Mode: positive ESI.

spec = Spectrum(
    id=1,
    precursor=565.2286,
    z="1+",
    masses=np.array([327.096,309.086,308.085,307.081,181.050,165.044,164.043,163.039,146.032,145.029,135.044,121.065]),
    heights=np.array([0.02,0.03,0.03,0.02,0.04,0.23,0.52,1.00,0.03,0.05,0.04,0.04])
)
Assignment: Ion C28H37O12+, likely [M+H]+ of C28H36O12; structure open. Retention time: 2.7 min.
Assigned peaks: 181.050 C9H9O4+ | 163.039 C9H7O3+ | 145.029 C9H5O2+ | 135.044 C8H7O2+

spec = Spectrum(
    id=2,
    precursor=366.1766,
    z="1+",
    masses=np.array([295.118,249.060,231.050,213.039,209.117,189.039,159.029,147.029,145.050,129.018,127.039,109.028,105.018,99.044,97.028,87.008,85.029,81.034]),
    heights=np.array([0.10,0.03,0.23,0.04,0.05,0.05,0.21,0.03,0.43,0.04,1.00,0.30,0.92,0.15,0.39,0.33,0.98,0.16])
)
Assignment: Ion C15H28NO9+, likely [M+NH4]+ of C15H24O9; structure open. Retention time: 2.7 min.
Assigned peaks: 295.118 C15H19O6+ (loss of H9NO3) | 209.117 C12H17O3+ (loss of C3H11NO6) | 189.039 C7H9O6+ (loss of C8H19NO3) | 159.029 C6H7O5+ | 145.050 C6H9O4+ | 127.039 C6H7O3+ | 109.028 C6H5O2+ | 105.018 C3H5O4+ | 99.044 C5H7O2+ | 97.028 C5H5O2+ | 87.008 C3H3O3+ | 85.029 C4H5O2+ | 81.034 C5H5O+
Ranked candidates for C15H24O9 [M+NH4]+: CCC=CCCOC1OC(COC(=O)CC(=O)O)C(O)C(O)C1O, p=43% | none of these, p=57%

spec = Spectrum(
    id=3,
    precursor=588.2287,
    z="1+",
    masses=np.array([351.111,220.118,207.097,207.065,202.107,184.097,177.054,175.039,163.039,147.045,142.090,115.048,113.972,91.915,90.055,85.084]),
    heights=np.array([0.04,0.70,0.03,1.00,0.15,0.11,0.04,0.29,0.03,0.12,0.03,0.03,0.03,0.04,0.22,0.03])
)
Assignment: Ion C26H38NO14+, likely [M+H]+ of C26H37NO14; structure open. Retention time: 2.8 min.
Assigned peaks: 220.118 C9H18NO5+ | 207.065 C11H11O4+ | 202.107 C9H16NO4+ | 184.097 C9H14NO3+ | 177.054 C10H9O3+ | 175.039 C10H7O3+ | 147.045 C9H7O2+ | 90.055 C3H8NO2+

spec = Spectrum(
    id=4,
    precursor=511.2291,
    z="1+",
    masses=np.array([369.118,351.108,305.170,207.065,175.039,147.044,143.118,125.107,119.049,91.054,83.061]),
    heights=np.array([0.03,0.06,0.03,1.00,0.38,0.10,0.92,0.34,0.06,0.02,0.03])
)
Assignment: Ion C24H35N2O10+, likely [M+H]+ of C24H34N2O10; structure open. Retention time: 2.4 min.
Assigned peaks: 351.108 C17H19O8+ (loss of C7H16N2O2) | 207.065 C11H11O4+ | 175.039 C10H7O3+ | 147.044 C9H7O2+ | 143.118 C7H15N2O+ | 125.107 C7H13N2+ | 119.049 C8H7O+

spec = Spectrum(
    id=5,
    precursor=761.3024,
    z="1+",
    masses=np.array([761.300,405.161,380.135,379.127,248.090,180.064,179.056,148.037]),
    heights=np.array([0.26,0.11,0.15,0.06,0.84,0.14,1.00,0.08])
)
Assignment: No annotation. Retention time: 2.7 min.

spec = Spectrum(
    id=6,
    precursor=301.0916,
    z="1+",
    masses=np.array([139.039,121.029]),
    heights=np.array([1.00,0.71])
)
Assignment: Ion C13H17O8+, likely [M+H]+ of C13H16O8; structure open. Another ion of the same compound would help confirm this. Retention time: 1.5 min.
Assigned peaks: 139.039 C7H7O3+ (loss of C6H10O5) | 121.029 C7H5O2+ (loss of C6H12O6)

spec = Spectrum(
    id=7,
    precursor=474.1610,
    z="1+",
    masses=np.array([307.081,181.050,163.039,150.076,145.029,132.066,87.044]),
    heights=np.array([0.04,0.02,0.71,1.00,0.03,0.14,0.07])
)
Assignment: The ion is C20H28NO12+. Retention time: 1.9 min.
Assigned peaks: 307.081 C15H15O7+ (loss of C5H13NO5) | 163.039 C9H7O3+ | 150.076 C5H12NO4+ | 132.066 C5H10NO3+ | 87.044 C4H7O2+

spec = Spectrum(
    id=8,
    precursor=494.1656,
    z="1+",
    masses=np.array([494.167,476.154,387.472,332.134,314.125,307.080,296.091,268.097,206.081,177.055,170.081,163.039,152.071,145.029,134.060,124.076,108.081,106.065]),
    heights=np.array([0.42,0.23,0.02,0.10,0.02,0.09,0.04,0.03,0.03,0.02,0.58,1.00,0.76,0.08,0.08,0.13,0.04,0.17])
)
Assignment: Ion C23H28NO11+, likely [M+H]+ of C23H27NO11; structure open. Retention time: 2.0 min.
Assigned peaks: 494.167 C23H28NO11+ (precursor) | 476.154 C23H26NO10+ (loss of H2O) | 332.134 C14H22NO8+ (loss of C9H6O3) | 170.081 C8H12NO3+ | 163.039 C9H7O3+ | 152.071 C8H10NO2+ | 145.029 C9H5O2+ | 134.060 C8H8NO+ | 124.076 C7H10NO+ | 106.065 C7H8N+
Ranked candidates for C23H27NO11 [M+H]+: Cc1ncc(COC2OC(COC(=O)C=Cc3ccc(O)c(O)c3)C(O)C(O)C2O)c(CO)c1O (in silico), p=13% | none of these, p=87%

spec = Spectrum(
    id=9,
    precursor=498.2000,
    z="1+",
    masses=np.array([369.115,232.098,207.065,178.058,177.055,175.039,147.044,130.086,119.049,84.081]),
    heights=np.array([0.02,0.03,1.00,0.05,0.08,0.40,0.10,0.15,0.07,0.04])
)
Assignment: The ion is C23H32NO11+. Retention time: 2.4 min.
Assigned peaks: 207.065 C11H11O4+ | 177.055 C10H9O3+ | 175.039 C10H7O3+ | 147.044 C9H7O2+ | 130.086 C6H12NO2+ | 119.049 C8H7O+ | 84.081 C5H10N+

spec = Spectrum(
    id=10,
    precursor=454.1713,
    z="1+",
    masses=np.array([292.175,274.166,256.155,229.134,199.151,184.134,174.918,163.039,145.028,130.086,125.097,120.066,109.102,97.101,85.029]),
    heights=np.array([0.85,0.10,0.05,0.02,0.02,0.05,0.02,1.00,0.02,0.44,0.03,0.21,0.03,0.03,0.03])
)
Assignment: The ion is C21H28NO10+. Likely class: Cinnamic acids and derivatives. Retention time: 2.1 min.
Assigned peaks: 274.166 C13H24NO5+ (loss of C8H4O5) | 256.155 C13H22NO4+ (loss of C8H6O6) | 184.134 C10H18NO2+ | 163.039 C9H7O3+ | 130.086 C6H12NO2+ | 120.066 C4H10NO3+

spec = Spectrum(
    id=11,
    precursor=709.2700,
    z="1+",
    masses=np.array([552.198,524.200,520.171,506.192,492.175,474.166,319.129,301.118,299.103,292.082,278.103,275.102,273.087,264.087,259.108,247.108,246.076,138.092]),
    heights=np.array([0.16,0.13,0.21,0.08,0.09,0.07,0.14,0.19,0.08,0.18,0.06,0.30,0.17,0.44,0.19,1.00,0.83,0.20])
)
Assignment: No confident match or formula. Retention time: 2.5 min.

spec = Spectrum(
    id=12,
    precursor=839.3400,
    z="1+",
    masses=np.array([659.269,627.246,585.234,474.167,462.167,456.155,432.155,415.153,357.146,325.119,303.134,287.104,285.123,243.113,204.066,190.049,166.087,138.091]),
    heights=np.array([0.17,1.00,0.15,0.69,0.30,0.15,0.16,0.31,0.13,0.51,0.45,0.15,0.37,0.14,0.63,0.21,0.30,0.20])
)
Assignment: Ion C41H51N4O15+, likely [M+H]+ of C41H50N4O15; structure open. Likely class: Tetrapyrroles and derivatives. Retention time: 2.7 min.
Assigned peaks: 474.167 C26H24N3O6+ | 462.167 C25H24N3O6+ | 456.155 C26H22N3O5+ | 432.155 C24H22N3O5+ | 415.153 C26H23O5+ | 357.146 C19H21N2O5+ | 325.119 C18H17N2O4+ | 303.134 C16H19N2O4+ | 287.104 C15H15N2O4+ | 285.123 C16H17N2O3+ | 243.113 C14H15N2O2+ | 204.066 C11H10NO3+ | 190.049 C10H8NO3+ | 166.087 C9H12NO2+ | 138.091 C8H12NO+
Ranked candidates for C41H50N4O15 [M+H]+: Ep-PxB-2, COC(=O)C1C(=O)c2c([nH]c(Cc3[nH]c(C=O)c(C)c3CCOC3OC(CO)C(O)C(O)C3O)c2C)C1c1[nH]c(C=C2NC(=O)C(C(O)CO)=C2C)c(C)c1CCC(=O)O, p=30% | none of these, p=70%

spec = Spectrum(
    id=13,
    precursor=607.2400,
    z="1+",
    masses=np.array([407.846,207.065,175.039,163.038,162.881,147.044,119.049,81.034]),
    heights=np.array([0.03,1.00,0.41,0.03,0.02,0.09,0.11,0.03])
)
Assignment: The ion is C30H39O13+. Retention time: 3.1 min.
Assigned peaks: 207.065 C11H11O4+ | 175.039 C10H7O3+ | 147.044 C9H7O2+ | 119.049 C8H7O+

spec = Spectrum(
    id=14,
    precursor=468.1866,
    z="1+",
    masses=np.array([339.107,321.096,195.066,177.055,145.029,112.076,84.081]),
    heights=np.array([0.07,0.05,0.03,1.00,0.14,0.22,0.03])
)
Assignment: The ion is C22H30NO10+. Retention time: 2.9 min.
Assigned peaks: 339.107 C16H19O8+ (loss of C6H11NO2) | 177.055 C10H9O3+ | 145.029 C9H5O2+ | 112.076 C6H10NO+

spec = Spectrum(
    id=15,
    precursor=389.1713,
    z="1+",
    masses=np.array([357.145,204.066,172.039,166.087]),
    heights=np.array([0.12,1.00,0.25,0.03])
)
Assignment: Ion C20H25N2O6+, likely [M+H]+ of C20H24N2O6; structure open. Retention time: 3.0 min.
Assigned peaks: 357.145 C19H21N2O5+ (loss of CH4O) | 204.066 C11H10NO3+ (loss of C9H15NO3) | 172.039 C10H6NO2+

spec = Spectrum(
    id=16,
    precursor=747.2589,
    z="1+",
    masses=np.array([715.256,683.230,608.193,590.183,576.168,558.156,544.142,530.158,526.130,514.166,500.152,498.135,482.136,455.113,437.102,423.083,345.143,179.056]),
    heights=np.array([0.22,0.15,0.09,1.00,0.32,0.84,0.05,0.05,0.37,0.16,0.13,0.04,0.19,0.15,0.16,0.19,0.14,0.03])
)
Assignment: Not annotated. Retention time: 3.0 min.

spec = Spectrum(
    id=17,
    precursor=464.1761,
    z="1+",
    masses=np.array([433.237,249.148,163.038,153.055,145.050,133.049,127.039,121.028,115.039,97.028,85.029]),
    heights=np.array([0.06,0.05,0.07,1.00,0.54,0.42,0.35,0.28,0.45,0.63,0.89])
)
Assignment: Level 3: C19H26O12 | [M+NH4]+ | Gaultherin or isomer | O1C(COC2OCC(O)C(O)C2O)C(O)C(O)C(O)C1Oc1ccccc1C(=O)OC. Retention time: 2.0 min.
Assigned peaks: 153.055 C8H9O3+ | 145.050 C6H9O4+ | 133.049 C5H9O4+ | 127.039 C6H7O3+ | 121.028 C7H5O2+ | 115.039 C5H7O3+ | 97.028 C5H5O2+ | 85.029 C4H5O2+

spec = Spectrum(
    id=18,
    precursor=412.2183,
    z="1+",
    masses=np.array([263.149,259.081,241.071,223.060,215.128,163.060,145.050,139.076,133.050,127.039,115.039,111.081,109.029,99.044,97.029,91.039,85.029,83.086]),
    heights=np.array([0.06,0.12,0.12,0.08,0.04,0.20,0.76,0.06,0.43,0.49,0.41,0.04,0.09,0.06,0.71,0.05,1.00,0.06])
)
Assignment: 3-Hexenylvicianoside, C17H30O10, [M+NH4]+, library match (level 2). SMILES C(=CCCOC1OC(COC2OCC(O)C(O)C2O)C(O)C(O)C1O)CC Regioisomers cannot be ruled out by MS2. Compound class: Lipids and lipid-like molecules / Fatty Acyls. Retention time: 2.2 min.
Assigned peaks: 263.149 C12H23O6+ (loss of C5H11NO4) | 223.060 C11H11O5+ (loss of C6H23NO5) | 215.128 C11H19O4+ (loss of C6H15NO6) | 163.060 C6H11O5+ | 145.050 C6H9O4+ | 139.076 C8H11O2+ | 133.050 C5H9O4+ | 127.039 C6H7O3+ | 115.039 C5H7O3+ | 111.081 C7H11O+ | 109.029 C6H5O2+ | 99.044 C5H7O2+ | 97.029 C5H5O2+ | 91.039 C3H7O3+ | 85.029 C4H5O2+ | 83.086 C6H11+

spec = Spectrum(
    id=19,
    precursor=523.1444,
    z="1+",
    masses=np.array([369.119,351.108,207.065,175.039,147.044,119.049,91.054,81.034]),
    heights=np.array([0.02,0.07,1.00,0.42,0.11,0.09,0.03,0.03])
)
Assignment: Ion C24H27O13+, likely [M+H]+ of C24H26O13; structure open. Likely class: Organooxygen compounds. Retention time: 2.9 min.
Assigned peaks: 351.108 C17H19O8+ (loss of C7H8O5) | 207.065 C11H11O4+ | 175.039 C10H7O3+ | 147.044 C9H7O2+ | 119.049 C8H7O+

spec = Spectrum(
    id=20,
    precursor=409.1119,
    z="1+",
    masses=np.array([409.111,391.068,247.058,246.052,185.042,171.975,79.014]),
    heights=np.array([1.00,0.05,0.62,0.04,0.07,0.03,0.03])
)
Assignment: Ion C17H22NaO10+, likely [M+Na]+ of C17H22O10; structure open. Likely class: Organooxygen compounds. Retention time: 2.0 min.
Assigned peaks: 409.111 C17H22NaO10+ (precursor) | 247.058 C11H12NaO5+ (loss of C6H10O5) | 185.042 C6H10NaO5+
Ranked candidates for C17H22O10 [M+Na]+: Sinapic acid O-glucoside, COc1cc(C=CC(=O)O)cc(OC)c1OC1OC(CO)C(O)C(O)C1O, p=48% | Sinapoylhexoside, COc1cc(C=CC(=O)OC2OC(CO)C(O)C(O)C2O)cc(OC)c1O, p=3% | none of these, p=49%

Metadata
Species: Cucumis melo
Mass spectrometer: Q Exactive
Treatment: Pseudomonas 1606 and 3610 together
Material: leaf 4
Data set: bacterized plants
Accession: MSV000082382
